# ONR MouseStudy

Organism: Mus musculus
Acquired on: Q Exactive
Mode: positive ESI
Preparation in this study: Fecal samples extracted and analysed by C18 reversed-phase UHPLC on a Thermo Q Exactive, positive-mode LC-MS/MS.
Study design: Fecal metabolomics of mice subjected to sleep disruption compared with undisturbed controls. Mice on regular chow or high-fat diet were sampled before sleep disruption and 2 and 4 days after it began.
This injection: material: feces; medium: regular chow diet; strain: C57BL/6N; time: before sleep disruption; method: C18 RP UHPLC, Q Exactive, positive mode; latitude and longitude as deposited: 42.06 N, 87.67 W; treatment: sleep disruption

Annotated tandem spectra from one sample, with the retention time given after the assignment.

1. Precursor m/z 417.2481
• 67.055;17 <C5H7+>
• 69.070;13 <C5H9+>
• 81.070;27 <C6H9+>
• 83.086;14 <C6H11+>
• 93.070;18 <C7H9+>
• 95.086;23 <C7H11+>
• 105.070;12 <C8H9+>
• 107.086;15 <C8H11+>
• 109.101;22 <C8H13+>
• 121.101;34
• 125.096;13 <C8H13O+>
• 126.022;15
• 133.101;12
• 135.117;19 <C10H15+>
• 139.112;24 <C9H15O+>
• 145.101;18 <C11H13+>
• 163.112;28 <C11H15O+>
• 209.117;21 <C12H17O3+>
• 227.128;43 <C12H19O4+ (C9H18O4 lost)>
• 245.138;100 <C12H21O5+ (C9H16O3 lost)>
• 246.142;15
• 335.188;13
Call: Likely formula C21H36O8 ([M+H]+, ion C21H37O8+). RT = 4.2 min.
Chance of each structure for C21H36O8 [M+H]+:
- 4-O-Methylbotcinolide, CCCCC(O)C=CC(=O)OC1C(C)OC(=O)C(C)C(O)C(C)(OC)C(O)C1C: 13%
- CCCCC(O)C=CC(=O)OC1C(C)OC(C)(C(O)C(C)C(=O)OC)C(O)C1C: 7%
- CCCCCC(O)C=CC(=O)OC1C(C)OC(C)(C(O)C(C)C(=O)O)C(O)C1C (in silico): 4%
- none of these: 76%

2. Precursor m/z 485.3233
• 81.070;48 <C6H9+>
• 93.070;45 <C7H9+>
• 95.086;100 <C7H11+>
• 107.086;62 <C8H11+>
• 109.101;62 <C8H13+>
• 119.085;51 <C9H11+>
• 121.102;51
• 133.101;44
• 135.117;33 <C10H15+>
• 137.060;100 <C8H9O2+>
• 140.068;48
• 145.101;63 <C11H13+>
• 147.117;46 <C11H15+>
• 149.097;46 <C10H13O+>
• 157.101;42 <C12H13+>
• 159.117;71 <C12H15+>
• 161.133;39 <C12H17+>
• 173.132;51 <C13H17+>
• 175.148;37 <C13H19+>
• 185.133;33
• 187.148;39 <C14H19+>
• 205.122;36
Call: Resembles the [M+H]+ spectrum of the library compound (COC(=O)C1(C)CCC2(C)CCC3(C)C(=C2C1)CC(=O)C1C2(C)CCC(=O)C(C)(C)C2CCC13C, m/z 483.3469); the precursor differs by +O -CH2. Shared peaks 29, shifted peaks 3. That gives C30H44O5 ([M+H]+). Treat the relationship as a lead only. RT = 4.6 min

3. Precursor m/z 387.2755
• 67.055;15 <C5H7+>
• 71.086;24 <C5H11+>
• 81.070;20 <C6H9+>
• 93.070;16 <C7H9+>
• 95.085;20 <C7H11+>
• 97.101;12 <C7H13+>
• 99.080;23 <C6H11O+>
• 107.086;14 <C8H11+>
• 109.101;17 <C8H13+>
• 121.101;12
• 125.096;11 <C8H13O+>
• 133.101;12
• 135.117;14 <C10H15+>
• 141.127;11 <C9H17O+>
• 145.101;10 <C11H13+>
• 151.112;24 <C10H15O+>
• 161.133;11 <C12H17+>
• 163.112;14 <C11H15O+>
• 277.216;71 <C18H29O2+ (C3H10O4 lost)>
• 278.219;15
• 295.226;100 <C18H31O3+ (C3H8O3 lost)>
• 296.230;24
Call: Likely formula C21H38O6 ([M+H]+, ion C21H39O6+). RT = 3.9 min

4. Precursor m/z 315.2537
• 55.055;16 <C4H7+>
• 67.055;69 <C5H7+>
• 69.070;25 <C5H9+>
• 81.070;95 <C6H9+>
• 83.086;21 <C6H11+>
• 85.029;16
• 85.101;24 <C6H13+>
• 93.070;20 <C7H9+>
• 95.086;92 <C7H11+>
• 107.086;19 <C8H11+>
• 109.101;48 <C8H13+>
• 113.096;31 <C7H13O+>
• 121.101;33
• 123.117;39 <C9H15+ (C9H20O4 lost)>
• 133.101;20
• 135.117;17 <C10H15+ (C8H20O4 lost)>
• 137.132;23 <C10H17+ (C8H18O4 lost)>
• 147.117;18 <C11H15+ (C7H20O4 lost)>
• 149.133;21 <C11H17+ (C7H18O4 lost)>
• 261.220;21 <C18H29O+ (3 H2O lost)>
• 279.232;100 <C18H31O2+ (2 H2O lost)>
• 280.235;21
Call: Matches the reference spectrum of FA 18:1;O2: C18H34O4, ion [M+H]+. RT = 3.9 min

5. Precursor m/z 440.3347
• 60.081;19 <C3H10N+>
• 67.055;13 <C5H7+>
• 71.086;10 <C5H11+>
• 81.070;30 <C6H9+>
• 85.029;100 <C4H5O2+>
• 93.070;13 <C7H9+>
• 95.086;40 <C7H11+>
• 99.080;12 <C6H11O+>
• 107.086;18 <C8H11+>
• 109.101;29 <C8H13+>
• 119.086;16 <C9H11+>
• 121.101;22
• 123.117;12 <C9H15+>
• 133.101;17
• 135.117;15 <C10H15+>
• 145.101;11 <C11H13+>
• 147.117;13 <C11H15+>
• 159.117;13 <C12H15+>
• 161.133;13 <C12H17+>
• 173.133;13 <C13H17+>
• 201.164;10 <C15H21+>
• 440.337;71 <precursor>
Call: Fragments are those of a acylcarnitine. Mass fits CAR 18:2;O, C25H45NO5, as [M+H]+. Only the carbons, unsaturation and extra oxygens of the chain are known. RT = 4.8 min

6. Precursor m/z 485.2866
• 81.070;31 <C6H9+>
• 93.070;27 <C7H9+>
• 95.086;50 <C7H11+>
• 107.086;31 <C8H11+>
• 109.101;37 <C8H13+>
• 111.081;100 <C7H11O+>
• 119.086;30 <C9H11+>
• 121.101;47
• 123.081;97 <C8H11O+>
• 133.101;31
• 145.101;35 <C11H13+>
• 147.117;27 <C11H15+>
• 151.076;50 <C9H11O2+>
• 159.117;37 <C12H15+>
• 161.096;28 <C11H13O+>
• 161.133;29 <C12H17+>
• 173.132;44 <C13H17+>
• 175.148;32 <C13H19+>
• 189.127;30 <C13H17O+>
• 191.143;49 <C13H19O+>
• 203.143;29 <C14H19O+>
• 485.293;58 <precursor>
Call: Composition C29H41O6+; not identified further. RT = 4.6 min

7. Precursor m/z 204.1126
• 59.061;13 <C2H7N2+ (C9H7NO lost)>
• 64.978;6
• 90.977;23
• 121.076;12 <C7H9N2+ (C4H5NO lost)>
• 121.966;7
• 122.071;35 <C6H8N3+ (C5H6O lost)>
• 124.087;6 <C6H10N3+ (C5H4O lost)>
• 135.092;6 <C8H11N2+ (C3H3NO lost)>
• 145.076;7 <C9H9N2+ (C2H5NO lost)>
• 146.071;11 <C8H8N3+ (C3H6O lost)>
• 162.103;45 <C9H12N3+ (C2H2O lost)>
• 162.998;12
• 163.086;17 <C9H11N2O+ (C2H3N lost)>
• 163.098;51 <C10H13NO+•>
• 163.123;14
• 164.081;16 <C8H10N3O+ (C3H4 lost)>
• 164.093;6 <C9H12N2O+•>
• 164.118;6
• 186.102;21 <C11H12N3+ (H2O lost)>
• 187.098;32
• 188.082;13 <C10H10N3O+ (CH4 lost)>
• 204.113;100 <precursor>
Call: Ion formula probably C11H14N3O+. RT = 7.6 min

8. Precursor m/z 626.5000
• 67.055;58 <C5H7+>
• 69.070;25 <C5H9+>
• 71.086;27 <C5H11+>
• 79.054;20 <C6H7+>
• 81.070;95 <C6H9+>
• 83.086;26 <C6H11+>
• 93.070;23 <C7H9+>
• 95.086;100 <C7H11+>
• 97.101;21 <C7H13+>
• 99.080;18 <C6H11O+>
• 107.086;31 <C8H11+>
• 109.101;48 <C8H13+>
• 119.086;27 <C9H11+>
• 121.101;34
• 123.117;27 <C9H15+>
• 133.101;25
• 135.117;20 <C10H15+>
• 137.133;20 <C10H17+>
• 149.132;22 <C11H17+>
• 151.112;21 <C10H15O+>
• 277.217;36 <C18H29O2+>
• 279.231;63 <C18H31O2+>
Call: Likely formula C36H64O7 ([M+NH4]+, ion C36H68NO7+). Likely class: Fatty Acyls. RT = 5.6 min

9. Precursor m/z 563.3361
• 60.081;32 <C3H10N+>
• 67.055;17 <C5H7+>
• 81.070;26 <C6H9+>
• 83.086;11 <C6H11+>
• 85.029;83 <C4H5O2+>
• 93.070;18 <C7H9+>
• 95.086;22 <C7H11+>
• 107.086;18 <C8H11+>
• 109.101;12 <C8H13+>
• 121.101;41
• 126.022;76 <C2H8NO3S+>
• 133.101;13
• 135.117;23 <C10H15+>
• 144.102;22 <C7H14NO2+>
• 159.117;11 <C12H15+>
• 161.133;11 <C12H17+>
• 277.215;22 <C18H29O2+>
• 413.305;51
• 431.316;24
• 438.321;42 <C25H44NO5+ (C2H7NO3S lost)>
• 439.326;13
• 563.339;100 <precursor>
Call: Likely formula C27H50N2O8S ([M+H]+, ion C27H51N2O8S+). RT = 4.0 min.
Chance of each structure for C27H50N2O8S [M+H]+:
- C[N+](C)(C)CC(CC(=O)[O-])OC(=O)CCCCCCCC=CCCCCCCCC(=O)NCCS(=O)(=O)O (in silico): 19%
- none of these: 81%

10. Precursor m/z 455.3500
• 57.070;25 <C4H9+>
• 71.086;22 <C5H11+>
• 81.070;20 <C6H9+>
• 85.101;18 <C6H13+>
• 89.060;100
• 95.086;50 <C7H11+>
• 107.086;20 <C8H11+>
• 109.101;24 <C8H13+>
• 111.080;15 <C7H11O+>
• 119.086;14 <C9H11+>
• 121.101;18
• 133.086;53
• 133.101;15
• 135.117;19 <C10H15+>
• 147.117;14 <C11H15+>
• 149.133;18 <C11H17+>
• 155.010;32
• 161.132;15 <C12H17+>
• 173.133;13 <C13H17+>
• 177.112;13
• 283.175;18
• 437.346;17
Call: Composition C30H47O3+; not identified further. RT = 5.4 min

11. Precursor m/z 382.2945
• 60.081;24 <C3H10N+>
• 67.055;16 <C5H7+>
• 69.070;58 <C5H9+>
• 81.070;25 <C6H9+>
• 83.086;13 <C6H11+>
• 85.029;100 <C4H5O2+>
• 95.086;23 <C7H11+>
• 97.101;12 <C7H13+>
• 99.081;9 <C6H11O+>
• 102.091;73 <C5H12NO+>
• 104.107;22 <C5H14NO+>
• 105.070;6 <C8H9+>
• 107.085;15 <C8H11+>
• 109.101;39 <C8H13+>
• 119.086;10 <C9H11+>
• 121.101;11
• 123.117;26 <C9H15+>
• 125.096;6 <C8H13O+>
• 149.133;9 <C11H17+>
• 161.133;10 <C12H17+>
• 333.206;6
• 382.295;85 <precursor>
Call: Composition C22H40NO4+; not identified further. RT = 4.7 min

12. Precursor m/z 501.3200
• 67.055;56 <C5H7+>
• 69.070;47 <C5H9+>
• 79.054;43 <C6H7+>
• 81.070;82 <C6H9+>
• 93.070;56 <C7H9+>
• 95.086;100 <C7H11+>
• 99.080;59
• 107.086;64 <C8H11+>
• 109.101;85 <C8H13+>
• 119.086;72 <C9H11+>
• 121.101;72
• 133.101;62
• 145.101;49 <C11H13+>
• 147.117;54 <C11H15+>
• 159.117;67 <C12H15+>
• 161.133;47 <C12H17+>
• 173.132;46 <C13H17+>
• 175.148;54 <C13H19+>
• 185.132;60
• 187.148;59 <C14H19+>
• 199.148;46 <C15H19+>
• 221.153;45 <C14H21O2+>
Call: Level 3: related to the [M+H]+ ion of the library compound, CC1(C(=O)O)CCC2(C)CCC3(C)C(=C2C1)CC(=O)C1C2(C)CCC(=O)C(C)(C)C2CCC13C, with +O2 (+31.9898 Da). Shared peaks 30, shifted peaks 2. So [M+H]+ of C30H44O6. The scaffold is a hypothesis. RT = 4.9 min

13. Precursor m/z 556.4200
• 55.055;20 <C4H7+>
• 57.070;41 <C4H9+>
• 67.055;46 <C5H7+>
• 69.070;57 <C5H9+>
• 71.086;55 <C5H11+>
• 79.054;34 <C6H7+>
• 81.070;57 <C6H9+>
• 87.044;19 <C4H7O2+>
• 89.060;44
• 93.070;39 <C7H9+>
• 95.086;100 <C7H11+>
• 107.085;40 <C8H11+>
• 109.101;56 <C8H13+>
• 119.085;41 <C9H11+>
• 121.101;51
• 123.117;35 <C9H15+>
• 133.086;18
• 133.101;38
• 135.117;31 <C10H15+>
• 147.117;53 <C11H15+>
• 149.133;27 <C11H17+>
• 161.133;19 <C12H17+>
Call: Ion C31H58NO7+; neutral C31H54O7, RDBE 5; structure open. RT = 5.6 min

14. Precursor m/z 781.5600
• 67.055;6 <C5H7+>
• 81.070;13 <C6H9+>
• 95.086;11 <C7H11+>
• 107.086;7 <C8H11+>
• 109.101;10 <C8H13+>
• 135.117;7 <C10H15+>
• 145.101;28 <C11H13+>
• 147.117;7 <C11H15+>
• 149.133;10 <C11H17+>
• 213.164;7 <C16H21+>
• 215.180;10 <C16H23+>
• 291.231;6 <C19H31O2+>
• 293.247;23 <C19H33O2+>
• 309.257;94 <C23H33+>
• 310.260;22
• 319.241;8 <C24H31+>
• 337.253;26 <C24H33O+>
• 355.263;74 <C24H35O2+>
• 356.267;19
• 373.274;100 <C24H37O3+>
• 374.277;17
• 391.286;32 <C24H39O4+>
Call: Composition C48H77O8+; not identified further. RT = 4.7 min
